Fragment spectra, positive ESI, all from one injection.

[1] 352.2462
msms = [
    (334.2359, 16, "C18H33NNaO3+ loss of H2O"),
    (282.1605, 5),
    (278.1729, 15, "C14H25NNaO3+ loss of C4H10O"),
    (264.1573, 20, "C13H23NNaO3+ loss of C5H12O"),
    (234.1466, 7, "C12H21NNaO2+"),
    (224.1259, 39, "C10H19NNaO3+"),
    (194.1153, 100, "C9H17NNaO2+")
]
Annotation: Ion formula C18H35NNaO4+; adduct and structure open. Another ion of the same compound would help confirm this. (p = 0.97). It comes off at 412 s.

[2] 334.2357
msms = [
    (317.2118, 10),
    (317.1773, 5),
    (316.2249, 73, "C18H31NNaO2+ loss of H2O"),
    (262.1790, 6),
    (224.1257, 44, "C10H19NNaO3+"),
    (222.1465, 42, "C11H21NNaO2+"),
    (206.1152, 100, "C10H17NNaO2+"),
    (204.1365, 8, "C11H19NNaO+"),
    (194.1153, 15, "C9H17NNaO2+")
]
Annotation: Ion formula C18H33NNaO3+; adduct and structure open. Another ion of the same compound would help confirm this. (p = 0.98). It comes off at 416 s.

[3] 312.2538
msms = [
    (295.2272, 63, "C18H31O3+ loss of NH3"),
    (295.1901, 5),
    (294.2425, 6, "C18H32NO2+ loss of H2O"),
    (277.2163, 100, "C18H29O2+ loss of H2O + NH3"),
    (259.2064, 16),
    (249.2211, 7, "C17H29O+ loss of CH5NO2"),
    (235.1689, 7, "C15H23O2+ loss of C3H11NO"),
    (231.2109, 7, "C17H27+ loss of CH7NO3"),
    (193.1584, 10, "C13H21O+"),
    (175.1480, 5),
    (171.1168, 5, "C13H15+"),
    (169.1226, 7, "C10H17O2+"),
    (165.1272, 8, "C11H17O+"),
    (161.1324, 5, "C12H17+"),
    (159.1166, 6, "C12H15+"),
    (149.1324, 7, "C11H17+"),
    (149.0962, 5, "C10H13O+"),
    (147.1171, 14, "C11H15+"),
    (139.1116, 5, "C9H15O+"),
    (137.0959, 9, "C9H13O+"),
    (135.1166, 10, "C10H15+"),
    (133.1009, 10, "C10H13+"),
    (123.1165, 10, "C9H15+"),
    (123.0800, 8, "C8H11O+"),
    (121.1011, 19, "C9H13+"),
    (119.0854, 10, "C9H11+"),
    (109.1011, 14, "C8H13+"),
    (107.0852, 10, "C8H11+"),
    (97.0644, 7, "C6H9O+"),
    (95.0854, 12, "C7H11+"),
    (93.0696, 9, "C7H9+"),
    (85.0646, 6, "C5H9O+"),
    (81.0696, 18, "C6H9+"),
    (81.0333, 7, "C5H5O+"),
    (79.0538, 5, "C6H7+"),
    (67.0541, 7, "C5H7+")
]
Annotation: C18H34NO3+; most likely C18H30O3 as [M+NH4]+. No structure assigned. (p = 0.88). It comes off at 417 s.

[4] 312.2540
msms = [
    (295.2272, 59, "C18H31O3+ loss of NH3"),
    (277.2164, 100, "C18H29O2+ loss of H2O + NH3"),
    (259.2057, 7, "C18H27O+ loss of 2 H2O + NH3"),
    (249.2212, 8, "C17H29O+ loss of CH5NO2"),
    (241.1955, 5),
    (231.2105, 7, "C17H27+ loss of CH7NO3"),
    (221.1535, 6),
    (187.1480, 6),
    (179.1430, 7, "C12H19O+"),
    (161.1324, 7, "C12H17+"),
    (151.1118, 14, "C10H15O+"),
    (149.1326, 6, "C11H17+"),
    (147.1169, 8, "C11H15+"),
    (139.0755, 7),
    (137.0963, 6, "C9H13O+"),
    (135.1169, 11, "C10H15+"),
    (133.1012, 10, "C10H13+"),
    (123.1168, 16, "C9H15+"),
    (123.0805, 5, "C8H11O+"),
    (121.1012, 9, "C9H13+"),
    (119.0856, 7, "C9H11+"),
    (111.0804, 5, "C7H11O+"),
    (109.1010, 13, "C8H13+"),
    (107.0853, 9, "C8H11+"),
    (105.0694, 5, "C8H9+"),
    (97.0646, 5, "C6H9O+"),
    (95.0854, 18, "C7H11+"),
    (93.0697, 9, "C7H9+"),
    (91.0541, 5, "C7H7+"),
    (83.0853, 5, "C6H11+"),
    (81.0697, 12, "C6H9+"),
    (81.0333, 27),
    (71.0853, 5),
    (69.0697, 6, "C5H9+"),
    (67.0542, 6, "C5H7+"),
    (57.0697, 5, "C4H9+")
]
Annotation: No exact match. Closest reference: 5-(1,2,4a,5-tetramethyl-7-oxo-3,4,8,8a-tetrahydro-2H-naphthalen-1-yl)-3-methylpentanoic acid, CC1=CC(=O)CC2C1(C)CCC(C)C2(C)CCC(C)CC(=O)O ([M+NH4]+ 338.2690), shifted by -26.0157 (-C2H2). (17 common, 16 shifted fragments) Ion C18H34NO3+, neutral C18H30O3. The scaffold is a hypothesis. It comes off at 419 s.

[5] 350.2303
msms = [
    (350.2303, 100, "C18H33NNaO4+ (precursor)"),
    (332.2198, 3, "C18H31NNaO3+ loss of H2O"),
    (276.1572, 42, "C14H23NNaO3+ loss of C4H10O"),
    (262.1415, 37, "C13H21NNaO3+ loss of C5H12O"),
    (236.1256, 3, "C11H19NNaO3+"),
    (234.1465, 3, "C12H21NNaO2+"),
    (220.1309, 8, "C11H19NNaO2+"),
    (194.1154, 2, "C9H17NNaO2+"),
    (180.0996, 2, "C8H15NNaO2+"),
    (166.0839, 2, "C7H13NNaO2+"),
    (152.0683, 2, "C6H11NNaO2+"),
    (94.0262, 4, "C3H5NNaO+"),
    (81.0184, 3, "CH5O4+")
]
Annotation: C18H33NNaO4+; most likely C18H33NO4 as [M+Na]+. No structure assigned. (p = 0.98). It comes off at 436 s.

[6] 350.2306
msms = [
    (350.2303, 45, "C18H33NNaO4+ (precursor)"),
    (332.2198, 5, "C18H31NNaO3+ loss of H2O"),
    (276.1571, 100, "C14H23NNaO3+ loss of C4H10O"),
    (262.1415, 34, "C13H21NNaO3+ loss of C5H12O"),
    (180.0995, 4, "C8H15NNaO2+"),
    (94.0262, 5, "C3H5NNaO+"),
    (81.0184, 6, "CH5O4+")
]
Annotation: C18H33NNaO4+; most likely C18H33NO4 as [M+Na]+. No structure assigned. (p = 0.99). It comes off at 437 s.

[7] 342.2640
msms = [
    (325.9861, 24),
    (325.2370, 47, "C19H33O4+ loss of NH3"),
    (324.2533, 9, "C19H34NO3+ loss of H2O"),
    (324.2368, 5),
    (310.2373, 39, "C18H32NO3+ loss of CH4O"),
    (307.2264, 9, "C19H31O3+ loss of H2O + NH3"),
    (293.2111, 4, "C18H29O3+ loss of CH7NO"),
    (292.2270, 100, "C18H30NO2+ loss of CH6O2"),
    (266.2478, 8, "C17H32NO+ loss of C2H4O3"),
    (264.2327, 5, "C17H30NO+ loss of C2H6O3"),
    (170.1177, 6, "C9H16NO2+")
]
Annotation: Ion formula C19H36NO4+; adduct and structure open. (p = 1.00). It comes off at 449 s.

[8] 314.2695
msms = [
    (297.2428, 9, "C18H33O3+ loss of NH3"),
    (296.2586, 100, "C18H34NO2+ loss of H2O"),
    (279.2321, 23, "C18H31O2+ loss of H2O + NH3"),
    (278.2479, 22, "C18H32NO+ loss of 2 H2O"),
    (261.2215, 12, "C18H29O+ loss of 2 H2O + NH3"),
    (202.1440, 5, "C10H20NO3+"),
    (188.1282, 5, "C9H18NO3+")
]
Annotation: C18H36NO3+; most likely C18H35NO3 as [M+H]+. No structure assigned. (p = 0.74). It comes off at 453 s.
Candidates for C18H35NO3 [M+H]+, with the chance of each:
8-[3-[(2R)-2-hydroxyoctyl]aziridin-2-yl]octanoic acid, CCCCCCC(O)CC1NC1CCCCCCCC(=O)O (0.05)
other (0.95)

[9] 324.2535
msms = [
    (324.2533, 100, "C19H34NO3+ (precursor)"),
    (308.2303, 17),
    (307.2268, 100, "C19H31O3+ loss of NH3"),
    (306.2428, 12, "C19H32NO2+ loss of H2O"),
    (292.2271, 37, "C18H30NO2+ loss of CH4O"),
    (276.2039, 7),
    (275.2006, 53, "C18H27O2+ loss of CH7NO"),
    (274.2166, 9, "C18H28NO+ loss of CH6O2"),
    (261.2213, 6, "C18H29O+ loss of CH5NO2"),
    (257.1901, 10, "C18H25O+ loss of CH9NO2"),
    (248.2089, 8),
    (247.2057, 55, "C17H27O+ loss of C2H7NO2"),
    (229.1952, 12, "C17H25+ loss of C2H9NO3"),
    (209.1537, 20, "C13H21O2+"),
    (195.1381, 21, "C12H19O2+"),
    (191.1068, 6),
    (179.1432, 21, "C12H19O+"),
    (177.1275, 8, "C12H17O+"),
    (163.1119, 11, "C11H15O+"),
    (159.1170, 6, "C12H15+"),
    (156.1020, 10, "C8H14NO2+"),
    (149.0962, 26, "C10H13O+"),
    (145.1013, 10, "C11H13+"),
    (139.0755, 9, "C8H11O2+"),
    (135.1169, 7, "C10H15+"),
    (131.0856, 8, "C10H11+"),
    (127.1118, 18, "C8H15O+"),
    (126.0914, 6, "C7H12NO+"),
    (121.1012, 11, "C9H13+"),
    (109.1011, 12, "C8H13+"),
    (107.0854, 9, "C8H11+"),
    (95.0854, 11, "C7H11+"),
    (93.0697, 8, "C7H9+"),
    (83.0854, 6, "C6H11+"),
    (81.0697, 9, "C6H9+"),
    (57.0697, 11, "C4H9+")
]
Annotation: C19H34NO3+; most likely C19H33NO3 as [M+H]+. No structure assigned. (p = 0.82). It comes off at 455 s.

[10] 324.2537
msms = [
    (324.2533, 100, "C19H34NO3+ (precursor)"),
    (307.2267, 84, "C19H31O3+ loss of NH3"),
    (306.2426, 15, "C19H32NO2+ loss of H2O"),
    (292.2271, 24, "C18H30NO2+ loss of CH4O"),
    (279.2325, 6, "C18H31O2+ loss of CH3NO"),
    (275.2006, 58, "C18H27O2+ loss of CH7NO"),
    (274.2164, 6, "C18H28NO+ loss of CH6O2"),
    (257.1901, 9, "C18H25O+ loss of CH9NO2"),
    (247.2056, 55, "C17H27O+ loss of C2H7NO2"),
    (229.1951, 10, "C17H25+ loss of C2H9NO3"),
    (215.1793, 7, "C16H23+"),
    (209.1537, 16, "C13H21O2+"),
    (197.1535, 6, "C12H21O2+"),
    (195.1380, 18, "C12H19O2+"),
    (191.1066, 6),
    (179.1431, 17, "C12H19O+"),
    (177.1273, 6, "C12H17O+"),
    (163.1118, 9, "C11H15O+"),
    (159.1169, 6, "C12H15+"),
    (156.1018, 7, "C8H14NO2+"),
    (149.0961, 25, "C10H13O+"),
    (145.1010, 7, "C11H13+"),
    (139.0753, 10, "C8H11O2+"),
    (135.1168, 6, "C10H15+"),
    (131.0855, 8, "C10H11+"),
    (127.1117, 18, "C8H15O+"),
    (126.0914, 5, "C7H12NO+"),
    (121.1011, 9, "C9H13+"),
    (111.0804, 7, "C7H11O+"),
    (109.1010, 11, "C8H13+"),
    (107.0854, 8, "C8H11+"),
    (95.0854, 9, "C7H11+"),
    (93.0697, 6, "C7H9+"),
    (83.0852, 5, "C6H11+"),
    (81.0697, 8, "C6H9+"),
    (57.0696, 11, "C4H9+")
]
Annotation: C19H34NO3+; most likely C19H33NO3 as [M+H]+. No structure assigned. (p = 0.82). It comes off at 456 s.

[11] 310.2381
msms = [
    (293.2113, 22, "C18H29O3+ loss of NH3"),
    (275.2006, 36, "C18H27O2+ loss of H2O + NH3"),
    (265.2166, 4, "C17H29O2+ loss of CH3NO"),
    (247.2057, 100, "C17H27O+ loss of CH5NO2"),
    (229.1951, 8, "C17H25+ loss of CH7NO3"),
    (209.1170, 5, "C12H17O3+"),
    (191.1068, 6),
    (179.1431, 18, "C12H19O+"),
    (177.1273, 5, "C12H17O+"),
    (163.1118, 13, "C11H15O+"),
    (149.0961, 38, "C10H13O+"),
    (147.1169, 10, "C11H15+"),
    (145.1012, 7, "C11H13+"),
    (139.0754, 6, "C8H11O2+"),
    (135.1168, 7, "C10H15+"),
    (133.1010, 5, "C10H13+"),
    (131.0855, 9, "C10H11+"),
    (127.1117, 24, "C8H15O+"),
    (123.1168, 5, "C9H15+"),
    (121.1011, 10, "C9H13+"),
    (119.0855, 5, "C9H11+"),
    (109.1011, 11, "C8H13+"),
    (107.0853, 7, "C8H11+"),
    (105.0697, 5, "C8H9+"),
    (95.0853, 5, "C7H11+"),
    (95.0490, 6, "C6H7O+"),
    (93.0696, 6, "C7H9+"),
    (83.0854, 5, "C6H11+"),
    (81.0697, 10, "C6H9+"),
    (57.0700, 13, "C4H9+")
]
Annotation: Ion formula C18H32NO3+; adduct and structure open. (p = 0.96). It comes off at 461 s.

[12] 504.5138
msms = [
    (504.5131, 27, "C34H66NO+ (precursor)"),
    (266.2840, 100, "C18H36N+"),
    (256.2632, 34, "C16H34NO+"),
    (239.2365, 4, "C16H31O+"),
    (123.1166, 7, "C9H15+"),
    (111.1166, 5, "C8H15+"),
    (109.1010, 13, "C8H13+"),
    (97.1009, 10, "C7H13+"),
    (95.0852, 14, "C7H11+"),
    (83.0852, 8, "C6H11+"),
    (81.0696, 9, "C6H9+")
]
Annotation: Ion formula C34H66NO+; adduct and structure open. (p = 0.98). It comes off at 640 s.

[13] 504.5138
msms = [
    (504.5141, 7, "C34H66NO+ (precursor)"),
    (266.2841, 100, "C18H36N+"),
    (256.2635, 26, "C16H34NO+")
]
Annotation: Ion formula C34H66NO+; adduct and structure open. (p = 0.99). It comes off at 640 s.

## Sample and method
Organism: Cyanobacteria
MS platform: LTQ Orbitrap Elite
Preparation in this study: LTQ Orbitrap Elite, high-resolution Orbitrap readout; targeted and DDA MS2 and MS3 with HCD and CID fragmentation.
Study design: High-resolution MS2 and MS3 fragmentation experiments on the cyanobacterial natural product toronamide, acquired in targeted and data-dependent modes with HCD and CID. The runs compare acquisition methods rather than biological conditions.
Method: MS2 CID and HCD
Run type: standard
Material: toronamide
Project: Toronamide high-resolution MS2 and MS3
Accession: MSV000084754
